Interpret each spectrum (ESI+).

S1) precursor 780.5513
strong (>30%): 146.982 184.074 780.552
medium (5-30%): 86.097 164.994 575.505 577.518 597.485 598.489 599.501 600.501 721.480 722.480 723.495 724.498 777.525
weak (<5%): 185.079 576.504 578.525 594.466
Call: The ion is C42H80NNaO8P+. Likely class: Glycerophospholipids. Confidence 0.98. Retention 10.2 min.
Peak formulas, by exact mass: 86.097: C5H12N+ | 146.982: C2H5NaO4P+ | 164.994: C2H7NaO5P+ | 597.485: C37H66NaO4+ | 599.501: C37H68NaO4+ | 721.480: C39H71NaO8P+ loss of C3H9N | 723.495: C39H73NaO8P+ loss of C3H7N | 780.552: C42H80NNaO8P+ precursor

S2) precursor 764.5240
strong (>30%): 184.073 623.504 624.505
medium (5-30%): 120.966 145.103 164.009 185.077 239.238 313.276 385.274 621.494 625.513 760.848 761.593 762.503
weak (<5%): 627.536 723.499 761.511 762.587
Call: The ion is C43H75NO8P+. Confidence 0.99. Retention 10.2 min.
Peak formulas, by exact mass: 184.073: C5H15NO4P+ | 239.238: C16H31O+ | 627.536: C41H71O4+ | 723.499: C41H72O8P+ loss of C2H3N

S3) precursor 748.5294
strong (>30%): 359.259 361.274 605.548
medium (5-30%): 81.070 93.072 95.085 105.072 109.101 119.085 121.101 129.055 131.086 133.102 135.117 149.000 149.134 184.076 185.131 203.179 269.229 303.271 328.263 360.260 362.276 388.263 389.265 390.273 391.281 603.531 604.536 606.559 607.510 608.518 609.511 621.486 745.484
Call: The ion is C43H75NO7P+. Likely class: Glycerophospholipids. Confidence 0.99. Retention 10.5 min.
Peak formulas, by exact mass: 81.070: C6H9+ | 109.101: C8H13+ | 119.085: C9H11+ | 121.101: C9H13+ | 129.055: C6H9O3+ | 131.086: C10H11+ | 133.102: C10H13+ | 135.117: C10H15+ | 149.000: C4H6O4P+ | 184.076: C12H10NO+ | 359.259: C23H35O3+ | 361.274: C23H37O3+ | 388.263: C20H39NO4P+ | 607.510: C41H67O3+ | 608.518: C37H71NO3P+ | 621.486: C34H70O7P+

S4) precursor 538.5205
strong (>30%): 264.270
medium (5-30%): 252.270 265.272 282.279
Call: Level 3: Cer 18:1;O2/16:0 | C34H67NO3 | [M+H]+. Double-bond positions are not determined. Retention 10.9 min.
Peak formulas, by exact mass: 252.270: C17H34N+ | 264.270: C18H34N+ | 282.279: C18H36NO+

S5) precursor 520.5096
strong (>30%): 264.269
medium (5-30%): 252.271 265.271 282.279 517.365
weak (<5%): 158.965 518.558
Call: Cer 18:1;O2/16:0, C34H67NO3, [M+H-H2O]+; ceramide by its class-specific fragments. Retention 10.9 min.
Peak formulas, by exact mass: 264.269: C18H34N+ | 282.279: C18H36NO+

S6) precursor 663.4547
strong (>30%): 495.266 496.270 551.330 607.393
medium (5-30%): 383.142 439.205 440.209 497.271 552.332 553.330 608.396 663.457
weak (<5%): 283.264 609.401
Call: Level 2: Tris(2,4-di-tert-butylphenyl)phosphate | C42H63O4P | [M+H]+ | CC(C)(C)c1ccc(OP(=O)(Oc2ccc(C(C)(C)C)cc2C(C)(C)C)Oc2ccc(C(C)(C)C)cc2C(C)(C)C)c(C(C)(C)C)c1. Retention 11.3 min.
Peak formulas, by exact mass: 383.142: C22H24O4P+ | 439.205: C26H32O4P+ | 495.266: C30H40O4P+ | 551.330: C34H48O4P+ | 607.393: C38H56O4P+ loss of C4H8 | 663.457: C42H64O4P+ precursor

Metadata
Source: Mus musculus
Mass spectrometer: impact
Preparation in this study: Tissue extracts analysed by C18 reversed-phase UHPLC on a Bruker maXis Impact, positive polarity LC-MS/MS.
Material: vagina
Method: C18 RP-UHPLC positive maXis Impact
Treatment: GBS colonization
Accession: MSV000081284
